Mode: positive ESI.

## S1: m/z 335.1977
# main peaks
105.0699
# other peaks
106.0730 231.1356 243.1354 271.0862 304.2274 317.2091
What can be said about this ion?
C19H23N6+; most likely C19H22N6 as [M+H]+. No structure assigned. Estimated probability 0.97. RT = 284 s.
Ranked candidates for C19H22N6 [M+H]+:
2-N,4-N-bis(2-phenylethyl)-1,3,5-triazine-2,4,6-triamine, Nc1nc(NCCc2ccccc2)nc(NCCc2ccccc2)n1 (0.05)
Cc1ccccc1CNc1nc(N)nc(NCc2ccccc2C)n1 (in silico) (0.05)
Cc1ccc(CNc2nc(N)nc(NCc3ccc(C)cc3)n2)cc1 (in silico) (0.03)
other (0.87)
Fragment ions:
243.1354: C12H15N6+ (loss of C7H8)
105.0699: C8H9+

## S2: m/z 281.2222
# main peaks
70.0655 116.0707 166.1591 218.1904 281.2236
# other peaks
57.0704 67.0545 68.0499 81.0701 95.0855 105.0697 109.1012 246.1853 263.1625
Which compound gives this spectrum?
Ion formula probably C16H29N2O2+. Likely class: Carboxylic acids and derivatives. Estimated probability 0.68. RT = 278 s.
Fragment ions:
281.2236: C16H29N2O2+ (precursor)
246.1853: C16H24NO+ (loss of H2O + NH3)
218.1904: C15H24N+ (loss of CH5NO2)
166.1591: C11H20N+ (loss of C5H9NO2)
116.0707: C5H10NO2+ (loss of C11H19N)
109.1012: C8H13+ (loss of C8H16N2O2)
95.0855: C7H11+ (loss of C9H18N2O2)
81.0701: C6H9+
70.0655: C4H8N+
68.0499: C4H6N+
67.0545: C5H7+
57.0704: C4H9+

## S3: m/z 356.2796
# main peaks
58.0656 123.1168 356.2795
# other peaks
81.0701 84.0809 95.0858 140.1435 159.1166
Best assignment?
Composition C20H38NO4+; not identified further. Estimated probability 1.00. RT = 269 s.
Fragment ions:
356.2795: C20H38NO4+ (precursor)
159.1166: C12H15+ (loss of C8H23NO4)
140.1435: C9H18N+
123.1168: C9H15+
95.0858: C7H11+
84.0809: C5H10N+
81.0701: C6H9+
58.0656: C3H8N+

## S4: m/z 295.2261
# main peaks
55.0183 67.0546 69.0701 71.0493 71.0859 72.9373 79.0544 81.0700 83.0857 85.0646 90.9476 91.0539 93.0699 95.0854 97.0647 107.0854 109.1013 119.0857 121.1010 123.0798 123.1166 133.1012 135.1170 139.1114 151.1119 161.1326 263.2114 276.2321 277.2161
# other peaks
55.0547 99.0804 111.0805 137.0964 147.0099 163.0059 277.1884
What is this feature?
Composition C18H31O3+; not identified further. Estimated probability 1.00. RT = 264 s.
Fragment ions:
277.2161: C18H29O2+ (loss of H2O)
161.1326: C12H17+ (loss of C6H14O3)
151.1119: C10H15O+ (loss of C8H16O2)
139.1114: C9H15O+ (loss of C9H16O2)
137.0964: C9H13O+ (loss of C9H18O2)
135.1170: C10H15+ (loss of C8H16O3)
133.1012: C10H13+ (loss of C8H18O3)
123.1166: C9H15+ (loss of C9H16O3)
123.0798: C8H11O+ (loss of C10H20O2)
121.1010: C9H13+ (loss of C9H18O3)
119.0857: C9H11+ (loss of C9H20O3)
111.0805: C7H11O+ (loss of C11H20O2)
109.1013: C8H13+ (loss of C10H18O3)
107.0854: C8H11+ (loss of C10H20O3)
99.0804: C6H11O+ (loss of C12H20O2)
97.0647: C6H9O+ (loss of C12H22O2)
95.0854: C7H11+
93.0699: C7H9+
91.0539: C7H7+
85.0646: C5H9O+
83.0857: C6H11+
81.0700: C6H9+
79.0544: C6H7+
71.0859: C5H11+
71.0493: C4H7O+
69.0701: C5H9+
67.0546: C5H7+
55.0547: C4H7+
55.0183: C3H3O+

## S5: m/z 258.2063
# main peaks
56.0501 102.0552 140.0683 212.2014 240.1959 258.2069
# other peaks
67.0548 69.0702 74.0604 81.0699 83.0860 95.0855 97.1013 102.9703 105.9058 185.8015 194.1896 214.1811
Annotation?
C14H28NO3+; most likely C14H27NO3 as [M+H]+. No structure assigned. Estimated probability 0.78. RT = 279 s.
Fragment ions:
258.2069: C14H28NO3+ (precursor)
240.1959: C14H26NO2+ (loss of H2O)
214.1811: C12H24NO2+ (loss of C2H4O)
212.2014: C13H26NO+ (loss of CH2O2)
194.1896: C13H24N+ (loss of CH2O2 + H2O)
102.0552: C4H8NO2+ (loss of C10H20O)
97.1013: C7H13+ (loss of C7H15NO3)
95.0855: C7H11+ (loss of C7H17NO3)
83.0860: C6H11+ (loss of C8H17NO3)
81.0699: C6H9+ (loss of C8H19NO3)
74.0604: C3H8NO+ (loss of C11H20O2)
69.0702: C5H9+ (loss of C9H19NO3)
67.0548: C5H7+ (loss of C9H21NO3)
56.0501: C3H6N+

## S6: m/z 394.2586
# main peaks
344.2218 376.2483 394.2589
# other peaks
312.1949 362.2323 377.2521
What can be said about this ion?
C22H36NO5+; most likely C22H35NO5 as [M+H]+. No structure assigned. Likely class: Prenol lipids. Estimated probability 0.99. RT = 267 s.
Fragment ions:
394.2589: C22H36NO5+ (precursor)
376.2483: C22H34NO4+ (loss of H2O)
362.2323: C21H32NO4+ (loss of CH4O)
344.2218: C21H30NO3+ (loss of CH6O2)

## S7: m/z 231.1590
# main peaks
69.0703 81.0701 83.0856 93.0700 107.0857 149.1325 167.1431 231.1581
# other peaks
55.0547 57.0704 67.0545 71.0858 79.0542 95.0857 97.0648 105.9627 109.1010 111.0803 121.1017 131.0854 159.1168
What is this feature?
Putatively Dodecanedioic acid (C12H22O4, [M+H]+): OC(=O)CCCCCCCCCCC(=O)O The spectrum does not place double bonds or branches. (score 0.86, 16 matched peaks). RT = 272 s.
Fragment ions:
231.1581: C12H23O4+ (precursor)
167.1431: C11H19O+ (loss of CH2O2 + H2O)
159.1168: C12H15+ (loss of H8O4)
149.1325: C11H17+ (loss of CH6O4)
121.1017: C9H13+ (loss of C3H10O4)
111.0803: C7H11O+ (loss of C5H12O3)
109.1010: C8H13+ (loss of C4H10O4)
107.0857: C8H11+ (loss of C4H12O4)
97.0648: C6H9O+ (loss of C6H14O3)
95.0857: C7H11+ (loss of C5H12O4)
93.0700: C7H9+ (loss of C5H14O4)
83.0856: C6H11+ (loss of C6H12O4)
81.0701: C6H9+ (loss of C6H14O4)
69.0703: C5H9+ (loss of C7H14O4)
67.0545: C5H7+ (loss of C7H16O4)
57.0704: C4H9+ (loss of C8H14O4)
55.0547: C4H7+ (loss of C8H16O4)

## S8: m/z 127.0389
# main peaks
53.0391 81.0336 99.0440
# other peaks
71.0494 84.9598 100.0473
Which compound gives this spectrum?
Composition C6H7O3+; not identified further. Estimated probability 1.00. RT = 266 s.
Fragment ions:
99.0440: C5H7O2+ (loss of CO)
81.0336: C5H5O+ (loss of CH2O2)
71.0494: C4H7O+ (loss of C2O2)
53.0391: C4H5+ (loss of C2H2O3)

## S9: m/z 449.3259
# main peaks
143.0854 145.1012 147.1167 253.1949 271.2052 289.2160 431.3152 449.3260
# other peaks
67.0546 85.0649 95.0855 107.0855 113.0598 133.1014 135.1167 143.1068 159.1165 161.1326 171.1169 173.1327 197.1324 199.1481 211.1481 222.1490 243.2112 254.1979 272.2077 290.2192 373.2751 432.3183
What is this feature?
Composition C27H45O5+; not identified further. Likely class: Steroids and steroid derivatives. Estimated probability 1.00. RT = 286 s.
Fragment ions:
449.3260: C27H45O5+ (precursor)
431.3152: C27H43O4+ (loss of H2O)
373.2751: C24H37O3+ (loss of C3H8O2)
289.2160: C19H29O2+ (loss of C8H16O3)
271.2052: C19H27O+ (loss of C8H18O4)
243.2112: C18H27+
211.1481: C16H19+
199.1481: C15H19+
197.1324: C15H17+
173.1327: C13H17+
171.1169: C13H15+
161.1326: C12H17+
159.1165: C12H15+
147.1167: C11H15+
145.1012: C11H13+
143.1068: C8H15O2+
143.0854: C11H11+
135.1167: C10H15+
133.1014: C10H13+
113.0598: C6H9O2+
107.0855: C8H11+
95.0855: C7H11+
85.0649: C5H9O+
67.0546: C5H7+

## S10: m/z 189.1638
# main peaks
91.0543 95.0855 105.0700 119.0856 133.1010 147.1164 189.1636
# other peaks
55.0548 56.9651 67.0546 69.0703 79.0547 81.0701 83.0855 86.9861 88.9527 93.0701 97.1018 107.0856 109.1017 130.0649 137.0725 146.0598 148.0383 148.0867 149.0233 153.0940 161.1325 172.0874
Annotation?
Composition C14H21+; not identified further. Estimated probability 1.00. RT = 264 s.
Fragment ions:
189.1636: C14H21+ (precursor)
161.1325: C12H17+ (loss of C2H4)
147.1164: C11H15+ (loss of C3H6)
133.1010: C10H13+ (loss of C4H8)
119.0856: C9H11+ (loss of C5H10)
109.1017: C8H13+ (loss of C6H8)
107.0856: C8H11+ (loss of C6H10)
105.0700: C8H9+ (loss of C6H12)
97.1018: C7H13+ (loss of C7H8)
95.0855: C7H11+ (loss of C7H10)
93.0701: C7H9+ (loss of C7H12)
91.0543: C7H7+ (loss of C7H14)
83.0855: C6H11+ (loss of C8H10)
81.0701: C6H9+ (loss of C8H12)
79.0547: C6H7+ (loss of C8H14)
69.0703: C5H9+ (loss of C9H12)
67.0546: C5H7+ (loss of C9H14)
55.0548: C4H7+ (loss of C10H14)

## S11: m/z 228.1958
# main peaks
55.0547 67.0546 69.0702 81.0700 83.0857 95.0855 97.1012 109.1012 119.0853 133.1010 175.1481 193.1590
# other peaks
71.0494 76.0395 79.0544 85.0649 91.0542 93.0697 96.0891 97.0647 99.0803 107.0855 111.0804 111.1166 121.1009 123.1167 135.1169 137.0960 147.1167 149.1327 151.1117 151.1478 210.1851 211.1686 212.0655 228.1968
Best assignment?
Composition C13H26NO2+; not identified further. Estimated probability 1.00. RT = 275 s.
Fragment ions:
228.1968: C13H26NO2+ (precursor)
211.1686: C13H23O2+ (loss of NH3)
210.1851: C13H24NO+ (loss of H2O)
193.1590: C13H21O+ (loss of H2O + NH3)
175.1481: C13H19+ (loss of 2 H2O + NH3)
151.1478: C11H19+ (loss of C2H7NO2)
149.1327: C11H17+ (loss of C2H9NO2)
147.1167: C11H15+ (loss of C2H11NO2)
135.1169: C10H15+ (loss of C3H11NO2)
133.1010: C10H13+ (loss of C3H13NO2)
123.1167: C9H15+ (loss of C4H11NO2)
121.1009: C9H13+ (loss of C4H13NO2)
119.0853: C9H11+ (loss of C4H15NO2)
111.0804: C7H11O+ (loss of C6H15NO)
109.1012: C8H13+ (loss of C5H13NO2)
107.0855: C8H11+ (loss of C5H15NO2)
99.0803: C6H11O+ (loss of C7H15NO)
97.1012: C7H13+ (loss of C6H13NO2)
97.0647: C6H9O+ (loss of C7H17NO)
95.0855: C7H11+ (loss of C6H15NO2)
93.0697: C7H9+ (loss of C6H17NO2)
85.0649: C5H9O+ (loss of C8H17NO)
83.0857: C6H11+ (loss of C7H15NO2)
81.0700: C6H9+ (loss of C7H17NO2)
79.0544: C6H7+ (loss of C7H19NO2)
76.0395: C2H6NO2+ (loss of C11H20)
71.0494: C4H7O+ (loss of C9H19NO)
69.0702: C5H9+ (loss of C8H17NO2)
67.0546: C5H7+ (loss of C8H19NO2)
55.0547: C4H7+ (loss of C9H19NO2)

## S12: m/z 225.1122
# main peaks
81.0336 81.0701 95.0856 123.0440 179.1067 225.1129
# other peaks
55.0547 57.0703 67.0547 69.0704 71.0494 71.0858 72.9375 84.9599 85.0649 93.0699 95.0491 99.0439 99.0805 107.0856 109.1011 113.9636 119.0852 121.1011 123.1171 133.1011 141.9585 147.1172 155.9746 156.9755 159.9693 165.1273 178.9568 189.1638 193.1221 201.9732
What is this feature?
C12H17O4+; most likely C12H16O4 as [M+H]+. No structure assigned. Estimated probability 0.99. RT = 272 s.
Ranked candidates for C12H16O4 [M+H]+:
Olivetolcarboxylic acid, CCCCCc1cc(O)cc(O)c1C(=O)O (0.12)
2-hydroxy-5-butoxyphenylacetic acid, CCCCOc1ccc(O)c(CC(=O)O)c1 (0.09)
other (0.79)
Fragment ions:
225.1129: C12H17O4+ (precursor)
179.1067: C11H15O2+ (loss of CH2O2)
147.1172: C11H15+ (loss of CH2O4)
133.1011: C10H13+ (loss of C2H4O4)
123.1171: C9H15+ (loss of C3H2O4)
123.0440: C7H7O2+ (loss of C5H10O2)
109.1011: C8H13+ (loss of C4H4O4)
107.0856: C8H11+ (loss of C4H6O4)
99.0805: C6H11O+ (loss of C6H6O3)
99.0439: C5H7O2+ (loss of C7H10O2)
95.0856: C7H11+ (loss of C5H6O4)
95.0491: C6H7O+ (loss of C6H10O3)
93.0699: C7H9+ (loss of C5H8O4)
85.0649: C5H9O+ (loss of C7H8O3)
81.0701: C6H9+ (loss of C6H8O4)
81.0336: C5H5O+ (loss of C7H12O3)
71.0858: C5H11+ (loss of C7H6O4)
71.0494: C4H7O+ (loss of C8H10O3)
69.0704: C5H9+ (loss of C7H8O4)
67.0547: C5H7+ (loss of C7H10O4)
57.0703: C4H9+ (loss of C8H8O4)
55.0547: C4H7+ (loss of C8H10O4)

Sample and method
Organism: Mus musculus
Mass spectrometer: Q Exactive
Method: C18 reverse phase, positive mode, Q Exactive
Material: serum
Treatment: sleep deprivation
Strain: C57BL/6N
Extract: methanol-water (4:1)
Dataset: ONR Primary - plasma
Accession: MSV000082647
